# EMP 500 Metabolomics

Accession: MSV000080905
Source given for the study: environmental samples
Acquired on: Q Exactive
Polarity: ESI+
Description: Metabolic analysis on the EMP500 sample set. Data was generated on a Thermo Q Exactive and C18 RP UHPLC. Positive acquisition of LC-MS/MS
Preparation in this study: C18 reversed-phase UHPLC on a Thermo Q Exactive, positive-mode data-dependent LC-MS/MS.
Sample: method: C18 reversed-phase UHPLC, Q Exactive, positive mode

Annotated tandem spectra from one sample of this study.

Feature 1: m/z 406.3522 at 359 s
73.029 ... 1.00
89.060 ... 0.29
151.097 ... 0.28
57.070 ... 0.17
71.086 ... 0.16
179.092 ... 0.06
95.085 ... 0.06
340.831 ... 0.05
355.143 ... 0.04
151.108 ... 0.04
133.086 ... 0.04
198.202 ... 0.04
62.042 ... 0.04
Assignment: Likely formula C22H44O5 ([M+NH4]+, ion C22H48NO5+). Confidence 0.91.
Chance of each structure for C22H44O5 [M+NH4]+: CCCCCCCCCCCCCCCOCCOCCOCCOC=O (in silico) 16%; not listed 84%

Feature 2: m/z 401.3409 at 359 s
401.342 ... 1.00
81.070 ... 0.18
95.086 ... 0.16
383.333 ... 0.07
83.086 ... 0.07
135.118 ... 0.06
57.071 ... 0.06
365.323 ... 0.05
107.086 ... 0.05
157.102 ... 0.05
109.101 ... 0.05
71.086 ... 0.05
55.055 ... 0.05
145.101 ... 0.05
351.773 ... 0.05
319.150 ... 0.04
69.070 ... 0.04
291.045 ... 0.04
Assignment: The ion is C27H45O2+. Likely class: Steroids and steroid derivatives. Confidence 1.00.

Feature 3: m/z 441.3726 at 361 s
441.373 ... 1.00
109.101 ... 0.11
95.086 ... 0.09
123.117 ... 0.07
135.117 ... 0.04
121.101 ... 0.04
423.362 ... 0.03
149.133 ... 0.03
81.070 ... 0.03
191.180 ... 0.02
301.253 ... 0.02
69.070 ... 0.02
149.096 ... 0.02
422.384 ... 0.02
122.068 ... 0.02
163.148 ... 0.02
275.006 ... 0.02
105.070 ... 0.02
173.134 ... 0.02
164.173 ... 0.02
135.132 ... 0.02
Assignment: The ion is C30H49O2+. Likely class: Prenol lipids. Confidence 1.00.

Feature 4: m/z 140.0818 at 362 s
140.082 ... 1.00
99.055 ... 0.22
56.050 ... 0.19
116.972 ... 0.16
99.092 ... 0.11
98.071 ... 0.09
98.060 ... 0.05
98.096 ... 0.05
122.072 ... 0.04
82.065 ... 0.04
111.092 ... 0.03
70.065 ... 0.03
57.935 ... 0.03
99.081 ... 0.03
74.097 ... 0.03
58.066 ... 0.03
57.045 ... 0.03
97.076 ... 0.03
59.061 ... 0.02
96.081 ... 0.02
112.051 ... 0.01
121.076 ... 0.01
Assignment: The ion is C6H10N3O+. Confidence 0.99.

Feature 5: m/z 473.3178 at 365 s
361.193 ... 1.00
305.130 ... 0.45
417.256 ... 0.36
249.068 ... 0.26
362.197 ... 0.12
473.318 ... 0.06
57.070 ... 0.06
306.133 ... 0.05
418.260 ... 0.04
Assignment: Likely formula C29H45O3P ([M+H]+, ion C29H46O3P+). Likely class: Benzene and substituted derivatives. Confidence 0.94.
Chance of each structure for C29H45O3P [M+H]+: CC(C)(C)c1ccc(OP(C)(=O)Oc2ccc(C(C)(C)C)cc2C(C)(C)C)c(C(C)(C)C)c1 25%; bis(2,4-ditert-butylphenyl) methyl phosphite, COP(Oc1ccc(C(C)(C)C)cc1C(C)(C)C)Oc1ccc(C(C)(C)C)cc1C(C)(C)C 14%; Cc1cc(C(C)(C)C)c(OP(O)Oc2ccc(C(C)(C)C)cc2C(C)(C)C)c(C(C)(C)C)c1 11%; not listed 50%

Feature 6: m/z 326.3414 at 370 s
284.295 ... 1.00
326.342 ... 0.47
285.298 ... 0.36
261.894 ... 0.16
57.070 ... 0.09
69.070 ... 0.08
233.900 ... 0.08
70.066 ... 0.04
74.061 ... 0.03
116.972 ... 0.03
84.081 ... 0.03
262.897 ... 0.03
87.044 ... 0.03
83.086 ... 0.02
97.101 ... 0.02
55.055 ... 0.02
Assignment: The ion is C21H44NO+. Confidence 0.98.

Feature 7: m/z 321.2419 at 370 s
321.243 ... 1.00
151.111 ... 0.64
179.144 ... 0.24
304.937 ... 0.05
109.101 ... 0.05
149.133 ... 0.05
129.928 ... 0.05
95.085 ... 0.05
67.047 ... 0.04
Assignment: The ion is C20H33O3+. Confidence 0.98.

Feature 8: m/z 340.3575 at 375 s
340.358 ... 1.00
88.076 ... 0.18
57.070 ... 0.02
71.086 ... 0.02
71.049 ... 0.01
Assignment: Likely formula C22H45NO ([M+H]+, ion C22H46NO+). Confidence 0.99.
Chance of each structure for C22H45NO [M+H]+: N-octadecylbutanamide, CCCCCCCCCCCCCCCCCCNC(=O)CCC 47%; 2-methyl-N-octadecylpropanamide, CCCCCCCCCCCCCCCCCCNC(=O)C(C)C 4%; not listed 49%

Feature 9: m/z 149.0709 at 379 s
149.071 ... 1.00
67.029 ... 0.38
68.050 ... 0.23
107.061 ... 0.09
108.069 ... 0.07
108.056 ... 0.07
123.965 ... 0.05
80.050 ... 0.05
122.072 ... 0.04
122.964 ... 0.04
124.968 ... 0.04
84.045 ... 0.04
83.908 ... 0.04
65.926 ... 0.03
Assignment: Ion formula probably C8H9N2O+. Confidence 0.84.

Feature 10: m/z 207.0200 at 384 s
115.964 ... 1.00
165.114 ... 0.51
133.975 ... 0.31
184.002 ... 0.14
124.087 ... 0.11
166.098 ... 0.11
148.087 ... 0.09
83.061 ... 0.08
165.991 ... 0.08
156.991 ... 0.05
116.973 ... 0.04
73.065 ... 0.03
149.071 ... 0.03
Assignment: No annotation.

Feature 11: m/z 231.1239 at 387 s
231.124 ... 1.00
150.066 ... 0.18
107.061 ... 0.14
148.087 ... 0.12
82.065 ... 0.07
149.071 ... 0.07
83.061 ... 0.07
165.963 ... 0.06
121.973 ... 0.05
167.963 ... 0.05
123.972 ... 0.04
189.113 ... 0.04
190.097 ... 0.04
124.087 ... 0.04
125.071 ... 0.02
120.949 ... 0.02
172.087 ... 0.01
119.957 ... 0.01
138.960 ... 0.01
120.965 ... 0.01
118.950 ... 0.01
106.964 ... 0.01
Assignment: Likely formula C12H14N4O ([M+H]+, ion C12H15N4O+). Confidence 0.95.
Chance of each structure for C12H14N4O [M+H]+: Cc1cc(-n2c(C)nc(C)cc2=O)nc(C)n1 (in silico) 6%; Cc1cc(N2N=C(C3CC3)CC2=O)nc(C)n1 4%; not listed 90%

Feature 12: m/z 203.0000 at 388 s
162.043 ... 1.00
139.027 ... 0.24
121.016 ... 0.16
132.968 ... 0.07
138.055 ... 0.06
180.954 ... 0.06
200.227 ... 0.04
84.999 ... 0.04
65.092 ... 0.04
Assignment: Not annotated.

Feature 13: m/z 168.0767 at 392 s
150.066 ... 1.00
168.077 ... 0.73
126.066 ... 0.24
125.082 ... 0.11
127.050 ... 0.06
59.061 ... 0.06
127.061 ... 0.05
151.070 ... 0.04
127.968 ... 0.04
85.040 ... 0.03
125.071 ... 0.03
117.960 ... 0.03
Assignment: Likely formula C7H9N3O2 ([M+H]+, ion C7H10N3O2+). Confidence 0.97.
Chance of each structure for C7H9N3O2 [M+H]+: N-(6-methoxypyrimidin-4-yl)acetamide, COc1cc(NC(C)=O)ncn1 6%; CC(=O)c1c(N)nc(C)[nH]c1=O (in silico) 4%; N-(2-methyl-6-oxo-1H-pyrimidin-4-yl)acetamide, CC(=O)Nc1cc(=O)[nH]c(C)n1 (in silico) 3%; not listed 87%

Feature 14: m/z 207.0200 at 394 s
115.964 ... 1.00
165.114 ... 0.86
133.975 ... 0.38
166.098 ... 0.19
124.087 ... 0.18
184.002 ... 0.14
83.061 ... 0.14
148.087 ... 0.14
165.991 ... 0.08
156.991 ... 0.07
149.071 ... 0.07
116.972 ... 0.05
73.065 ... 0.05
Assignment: No confident match or formula.

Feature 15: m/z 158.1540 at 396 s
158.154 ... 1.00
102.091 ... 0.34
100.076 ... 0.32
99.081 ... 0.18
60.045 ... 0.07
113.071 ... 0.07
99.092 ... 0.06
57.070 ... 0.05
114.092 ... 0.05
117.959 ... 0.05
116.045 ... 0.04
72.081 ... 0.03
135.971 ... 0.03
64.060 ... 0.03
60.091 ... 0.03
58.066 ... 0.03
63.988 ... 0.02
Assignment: Likely formula C9H19NO ([M+H]+, ion C9H20NO+). Confidence 0.91.
Chance of each structure for C9H19NO [M+H]+: N,N-dibutylformamide, CCCCN(C=O)CCCC 8%; N-heptylacetamide, CCCCCCCNC(C)=O 5%; 3-methyl-N-propylpentanamide, CCCNC(=O)CC(C)CC 5%; not listed 82%

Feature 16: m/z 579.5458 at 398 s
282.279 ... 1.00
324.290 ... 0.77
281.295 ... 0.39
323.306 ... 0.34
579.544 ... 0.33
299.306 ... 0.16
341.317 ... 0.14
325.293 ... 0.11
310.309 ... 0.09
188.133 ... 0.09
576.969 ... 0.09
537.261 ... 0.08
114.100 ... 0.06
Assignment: Likely formula C36H70N2O3 ([M+H]+, ion C36H71N2O3+). Likely class: Fatty Acyls. Confidence 0.96.
Chance of each structure for C36H70N2O3 [M+H]+: CCCCCCCCCCCCCCCC(=O)NCCN(C(C)=O)C(=O)CCCCCCCCCCCCCCC (in silico) 22%; not listed 78%

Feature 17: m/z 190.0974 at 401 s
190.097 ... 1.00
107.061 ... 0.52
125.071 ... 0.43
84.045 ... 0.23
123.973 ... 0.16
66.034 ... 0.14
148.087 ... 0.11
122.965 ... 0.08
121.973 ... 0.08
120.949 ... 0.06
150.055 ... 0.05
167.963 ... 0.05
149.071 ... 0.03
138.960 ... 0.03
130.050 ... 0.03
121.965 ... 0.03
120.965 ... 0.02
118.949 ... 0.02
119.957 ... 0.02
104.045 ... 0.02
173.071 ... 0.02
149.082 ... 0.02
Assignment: Likely formula C10H11N3O ([M+H]+, ion C10H12N3O+). Confidence 0.91.
Chance of each structure for C10H11N3O [M+H]+: Cc1cc(C)n2c(=O)cc(C)nc2n1 (in silico) 20%; not listed 80%

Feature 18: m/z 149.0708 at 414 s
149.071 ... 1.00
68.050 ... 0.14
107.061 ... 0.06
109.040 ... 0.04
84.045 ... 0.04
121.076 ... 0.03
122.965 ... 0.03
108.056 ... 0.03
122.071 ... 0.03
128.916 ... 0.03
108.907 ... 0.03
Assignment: The ion is C8H9N2O+. Confidence 0.99.

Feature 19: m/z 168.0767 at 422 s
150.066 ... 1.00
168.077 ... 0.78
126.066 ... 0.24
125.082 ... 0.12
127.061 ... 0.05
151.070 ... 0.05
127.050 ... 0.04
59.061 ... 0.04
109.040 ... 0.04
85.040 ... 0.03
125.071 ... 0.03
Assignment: Likely formula C7H9N3O2 ([M+H]+, ion C7H10N3O2+). Confidence 0.97.
Chance of each structure for C7H9N3O2 [M+H]+: N-(6-methoxypyrimidin-4-yl)acetamide, COc1cc(NC(C)=O)ncn1 6%; CC(=O)c1c(N)nc(C)[nH]c1=O (in silico) 4%; N-(2-methyl-6-oxo-1H-pyrimidin-4-yl)acetamide, CC(=O)Nc1cc(=O)[nH]c(C)n1 (in silico) 3%; not listed 87%

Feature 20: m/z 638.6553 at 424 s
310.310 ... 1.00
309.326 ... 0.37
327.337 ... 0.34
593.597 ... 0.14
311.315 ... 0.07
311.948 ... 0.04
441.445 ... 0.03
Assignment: Not annotated.
